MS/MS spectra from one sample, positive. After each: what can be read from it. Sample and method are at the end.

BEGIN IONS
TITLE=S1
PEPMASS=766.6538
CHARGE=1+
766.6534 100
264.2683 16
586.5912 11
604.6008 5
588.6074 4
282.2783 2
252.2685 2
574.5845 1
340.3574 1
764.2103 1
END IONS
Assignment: Ion formula C46H88NO7+; adduct and structure open. (p = 0.96). Eluted at 471 s.
Assigned peaks: 766.6534 = C46H88NO7+ precursor | 604.6008 = C40H78NO2+ | 588.6074 = C40H78NO+ | 586.5912 = C40H76NO+ | 340.3574 = C22H46NO+ | 282.2783 = C18H36NO+ | 264.2683 = C18H34N+ | 252.2685 = C17H34N+

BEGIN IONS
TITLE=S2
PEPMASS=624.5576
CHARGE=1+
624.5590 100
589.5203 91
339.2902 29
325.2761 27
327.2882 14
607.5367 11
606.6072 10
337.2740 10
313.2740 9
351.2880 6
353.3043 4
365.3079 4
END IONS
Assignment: Ion formula C38H74NO5+; adduct and structure open. Likely class: Glycerolipids. (p = 1.00). Eluted at 468 s.
Assigned peaks: 624.5590 = C38H74NO5+ precursor | 589.5203 = C38H69O4+ loss of H2O + NH3 | 353.3043 = C22H41O3+ | 351.2880 = C22H39O3+ | 339.2902 = C21H39O3+ | 337.2740 = C21H37O3+ | 327.2882 = C20H39O3+ | 325.2761 = C23H35N+• | 313.2740 = C19H37O3+

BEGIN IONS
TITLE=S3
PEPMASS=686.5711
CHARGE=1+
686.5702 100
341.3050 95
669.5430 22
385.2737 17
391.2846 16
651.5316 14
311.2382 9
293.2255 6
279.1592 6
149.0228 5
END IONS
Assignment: DG 18:0_22:6, C43H72O5, [M+NH4]+; diacylglycerol by its class-specific fragments. Eluted at 476 s.
Assigned peaks: 686.5702 = C43H76NO5+ precursor | 669.5430 = C43H73O5+ loss of NH3 | 651.5316 = C43H71O4+ loss of H2O + NH3 | 391.2846 = C24H39O4+ | 385.2737 = C25H37O3+ | 341.3050 = C21H41O3+ | 311.2382 = C22H31O+ | 293.2255 = C22H29+ | 279.1592 = C16H23O4+ | 149.0228 = C8H5O3+

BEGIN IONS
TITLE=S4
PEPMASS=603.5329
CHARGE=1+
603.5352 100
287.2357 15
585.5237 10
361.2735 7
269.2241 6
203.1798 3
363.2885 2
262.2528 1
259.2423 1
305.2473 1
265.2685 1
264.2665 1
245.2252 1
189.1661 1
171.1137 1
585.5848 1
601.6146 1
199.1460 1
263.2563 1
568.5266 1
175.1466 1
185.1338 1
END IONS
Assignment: Ion formula C39H71O4+; adduct and structure open. Likely class: Glycerolipids. (p = 0.93). Eluted at 481 s.
Assigned peaks: 603.5352 = C39H71O4+ precursor | 585.5237 = C39H69O3+ loss of H2O | 363.2885 = C23H39O3+ | 361.2735 = C23H37O3+ | 305.2473 = C20H33O2+ | 287.2357 = C20H31O+ | 259.2423 = C19H31+ | 245.2252 = C18H29+ | 203.1798 = C15H23+

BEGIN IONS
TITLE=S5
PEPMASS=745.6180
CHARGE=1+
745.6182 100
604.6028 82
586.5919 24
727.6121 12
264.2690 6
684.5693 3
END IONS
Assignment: Likely formula C42H85N2O6P ([M+H]+, ion C42H86N2O6P+). (p = 0.99). Eluted at 463 s.
Assigned peaks: 745.6182 = C42H86N2O6P+ precursor | 727.6121 = C42H84N2O5P+ loss of H2O | 684.5693 = C40H79NO5P+ loss of C2H7NO | 604.6028 = C40H78NO2+ | 586.5919 = C40H76NO+ | 264.2690 = C18H34N+

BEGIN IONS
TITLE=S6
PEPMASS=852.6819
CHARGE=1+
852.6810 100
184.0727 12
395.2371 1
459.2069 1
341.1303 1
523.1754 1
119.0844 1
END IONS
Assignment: [M+H]+ of PC O-42:4, C50H94NO7P (rule-based lipid annotation). Only the total of carbons and double bonds is known. Eluted at 472 s.
Assigned peaks: 852.6810 = C50H95NO7P+ precursor | 184.0727 = C5H15NO4P+ | 119.0844 = C9H11+

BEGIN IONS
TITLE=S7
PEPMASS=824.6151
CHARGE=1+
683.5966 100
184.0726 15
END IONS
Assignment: Ion formula C47H87NO8P+; adduct and structure open. Likely class: Glycerophospholipids. (p = 0.99). Eluted at 463 s.
Assigned peaks: 683.5966 = C45H79O4+ | 184.0726 = C5H15NO4P+

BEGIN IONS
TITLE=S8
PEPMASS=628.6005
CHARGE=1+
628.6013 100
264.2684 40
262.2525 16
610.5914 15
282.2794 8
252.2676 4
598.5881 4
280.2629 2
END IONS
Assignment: Ion formula C42H78NO2+; adduct and structure open. Likely class: Sphingolipids. (p = 0.99). Eluted at 483 s.
Assigned peaks: 610.5914 = C42H76NO+ loss of H2O | 598.5881 = C41H76NO+ loss of CH2O | 282.2794 = C18H36NO+ | 280.2629 = C18H34NO+ | 264.2684 = C18H34N+ | 262.2525 = C18H32N+ | 252.2676 = C17H34N+

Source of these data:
Species: Mus musculus
Study design: Macrophages from wild type and RAGE knockout mice were left untreated or exposed to BSA control, palmitate plus oleate, or conditioned media from adipocytes treated with BSA or palmitate plus oleate. The study examines how fatty acids and genotype affect macrophage lipid levels, with 4 replicates per group.
This injection: method: QTOF positive mode; genotype: RAGE knockout; material: macrophages
Study: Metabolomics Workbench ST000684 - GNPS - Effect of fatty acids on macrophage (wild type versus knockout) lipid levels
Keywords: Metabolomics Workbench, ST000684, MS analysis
